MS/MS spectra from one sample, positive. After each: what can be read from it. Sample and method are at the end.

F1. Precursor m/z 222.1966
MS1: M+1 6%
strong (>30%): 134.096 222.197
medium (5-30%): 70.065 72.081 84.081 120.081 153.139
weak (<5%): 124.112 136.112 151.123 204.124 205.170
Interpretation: Likely formula C13H23N3 ([M+H]+, ion C13H24N3+). Estimated probability 0.94. Retention time: 422 s. Collision energy 30.
Fragment ions: 222.197 C13H24N3+ precursor; 153.139 C9H17N2+; 136.112 C9H14N+; 134.096 C9H12N+; 120.081 C8H10N+; 84.081 C5H10N+; 72.081 C4H10N+; 70.065 C4H8N+

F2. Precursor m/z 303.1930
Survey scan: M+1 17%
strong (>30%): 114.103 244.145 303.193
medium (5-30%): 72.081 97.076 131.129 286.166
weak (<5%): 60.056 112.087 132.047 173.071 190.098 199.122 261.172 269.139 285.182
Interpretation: Likely formula C15H22N6O ([M+H]+, ion C15H23N6O+). Estimated probability 0.83. Retention time: 434 s. Collision energy 30.
Fragment ions: 303.193 C15H23N6O+ precursor; 286.166 C15H20N5O+; 285.182 C15H21N6+; 244.145 C14H18N3O+; 131.129 C5H15N4+; 114.103 C5H12N3+; 97.076 C5H9N2+; 72.081 C4H10N+

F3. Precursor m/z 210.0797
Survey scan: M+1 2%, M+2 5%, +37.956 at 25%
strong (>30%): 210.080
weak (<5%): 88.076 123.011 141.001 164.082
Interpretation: [M+H]+ of C7H15NO4S: 3[N-Morpholino]propane sulfonic acid, O=S(=O)(O)CCCN1CCOCC1. Estimated probability 0.94. Retention time: 403 s. Collision energy 30.
Fragment ions: 210.080 C7H16NO4S+ precursor; 123.011 C3H7O3S+; 88.076 C4H10NO+
Possible structures for C7H15NO4S [M+H]+ (probability): 3[N-Morpholino]propane sulfonic acid, O=S(=O)(O)CCCN1CCOCC1 94%; not listed 6%

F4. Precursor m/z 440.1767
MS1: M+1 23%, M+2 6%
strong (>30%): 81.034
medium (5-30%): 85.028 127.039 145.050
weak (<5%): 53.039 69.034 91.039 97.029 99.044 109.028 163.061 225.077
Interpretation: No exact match. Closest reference: jasminoside R, CC1=C(C(=O)OC2OC(COC3OC(CO)C(O)C(O)C3O)C(O)C(O)C2O)C(C)(C)CC=C1 ([M+NH4]+ 508.2389), shifted by -68.0626 (-C5H8). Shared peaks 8, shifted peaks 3. Ion C17H30NO12+, neutral C17H26O12. The link is tentative. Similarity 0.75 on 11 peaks. Retention time: 428 s. Collision energy 30.
Fragment ions: 163.061 C6H11O5+; 145.050 C6H9O4+; 127.039 C6H7O3+; 109.028 C6H5O2+; 99.044 C5H7O2+; 97.029 C5H5O2+; 91.039 C3H7O3+; 85.028 C4H5O2+; 81.034 C5H5O+; 69.034 C4H5O+; 53.039 C4H5+

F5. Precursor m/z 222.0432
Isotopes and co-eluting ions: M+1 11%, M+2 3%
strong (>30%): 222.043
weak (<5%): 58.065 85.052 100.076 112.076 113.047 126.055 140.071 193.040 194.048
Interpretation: Formula C7H11NO5S ([M+H]+), rings plus double bonds: 3. No structure assigned. Retention time: 398 s. Collision energy 30.
Fragment ions: 222.043 C7H12NO5S+ precursor; 194.048 C6H12NO4S+; 140.071 C7H10NO2+; 126.055 C6H8NO2+; 112.076 C6H10NO+; 100.076 C5H10NO+; 58.065 C3H8N+

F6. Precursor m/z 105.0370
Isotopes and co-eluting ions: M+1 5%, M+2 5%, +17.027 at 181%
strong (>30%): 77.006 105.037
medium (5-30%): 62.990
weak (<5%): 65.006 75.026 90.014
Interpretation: The ion is C4H9OS+. Estimated probability 1.00. Retention time: 443 s. Collision energy 30.
Fragment ions: 105.037 C4H9OS+ precursor; 77.006 C2H5OS+; 75.026 C3H7S+; 62.990 CH3OS+

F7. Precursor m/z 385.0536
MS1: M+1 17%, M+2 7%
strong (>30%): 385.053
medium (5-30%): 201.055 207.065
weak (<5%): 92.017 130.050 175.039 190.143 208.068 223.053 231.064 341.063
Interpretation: Likely formula C14H18O10 ([M+K]+, ion C14H18KO10+). Another ion of the same compound would help confirm this. Estimated probability 0.91. Retention time: 400 s. Collision energy 30.
Fragment ions: 385.053 C14H18KO10+ precursor; 341.063 C13H18KO8+; 207.065 C11H11O4+; 201.055 C12H9O3+; 175.039 C10H7O3+

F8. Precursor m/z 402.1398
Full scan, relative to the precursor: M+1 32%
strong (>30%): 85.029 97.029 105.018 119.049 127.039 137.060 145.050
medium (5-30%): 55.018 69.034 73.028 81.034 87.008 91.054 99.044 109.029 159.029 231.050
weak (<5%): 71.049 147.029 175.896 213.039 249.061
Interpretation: Likely formula C17H20O10 ([M+NH4]+, ion C17H24NO10+). Estimated probability 0.99. Retention time: 397 s. Collision energy 30.
Fragment ions: 231.050 C9H11O7+; 159.029 C6H7O5+; 145.050 C6H9O4+; 137.060 C8H9O2+; 127.039 C6H7O3+; 119.049 C8H7O+; 109.029 C6H5O2+; 105.018 C3H5O4+; 99.044 C5H7O2+; 97.029 C5H5O2+; 91.054 C7H7+; 87.008 C3H3O3+; 85.029 C4H5O2+; 81.034 C5H5O+; 73.028 C3H5O2+; 69.034 C4H5O+; 55.018 C3H3O+

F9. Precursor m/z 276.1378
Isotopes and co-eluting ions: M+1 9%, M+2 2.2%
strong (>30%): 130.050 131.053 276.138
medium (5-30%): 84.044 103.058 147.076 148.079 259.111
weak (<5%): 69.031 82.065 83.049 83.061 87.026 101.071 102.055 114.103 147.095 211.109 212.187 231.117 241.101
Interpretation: Tentative composition C11H22N3O3S+. Estimated probability 0.68. Retention time: 402 s. Collision energy 30.
Fragment ions: 276.138 C11H22N3O3S+ precursor; 259.111 C11H19N2O3S+; 148.079 C6H14NOS+; 147.095 C6H15N2S+; 147.076 C5H11N2O3+; 131.053 C6H11OS+; 130.050 C5H8NO3+; 103.058 C5H11S+; 101.071 C4H9N2O+; 84.044 C4H6NO+

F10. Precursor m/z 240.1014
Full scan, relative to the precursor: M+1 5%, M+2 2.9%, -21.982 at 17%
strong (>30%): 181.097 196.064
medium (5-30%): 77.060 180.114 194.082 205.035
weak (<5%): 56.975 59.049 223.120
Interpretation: Not annotated. Retention time: 398 s. Collision energy 30.

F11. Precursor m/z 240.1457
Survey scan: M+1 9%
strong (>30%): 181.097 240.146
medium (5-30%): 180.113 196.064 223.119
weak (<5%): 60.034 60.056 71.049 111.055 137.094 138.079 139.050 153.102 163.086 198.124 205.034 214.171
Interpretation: Likely formula C10H17N5O2 ([M+H]+, ion C10H18N5O2+). Estimated probability 0.86. Retention time: 400 s. Collision energy 30.
Fragment ions: 240.146 C10H18N5O2+ precursor; 223.119 C10H15N4O2+; 181.097 C9H13N2O2+; 180.113 C9H14N3O+

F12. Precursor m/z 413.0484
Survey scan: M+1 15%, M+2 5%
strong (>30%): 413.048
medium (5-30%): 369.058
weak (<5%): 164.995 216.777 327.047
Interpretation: Likely formula C15H18O11 ([M+K]+, ion C15H18KO11+). Another ion of the same compound would help confirm this. Estimated probability 0.91. Retention time: 443 s. Collision energy 30.
Fragment ions: 413.048 C15H18KO11+ precursor; 369.058 C14H18KO9+; 327.047 C12H16KO8+; 164.995 C6H6KO3+

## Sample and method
Organism or sample type: Arabidopsis thaliana
Mass spectrometer: Thermo Q Exactive HF hybrid Orbitrap
Sample: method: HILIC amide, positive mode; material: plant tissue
Title: Arabidopsis Nit1 knockout metabolomics
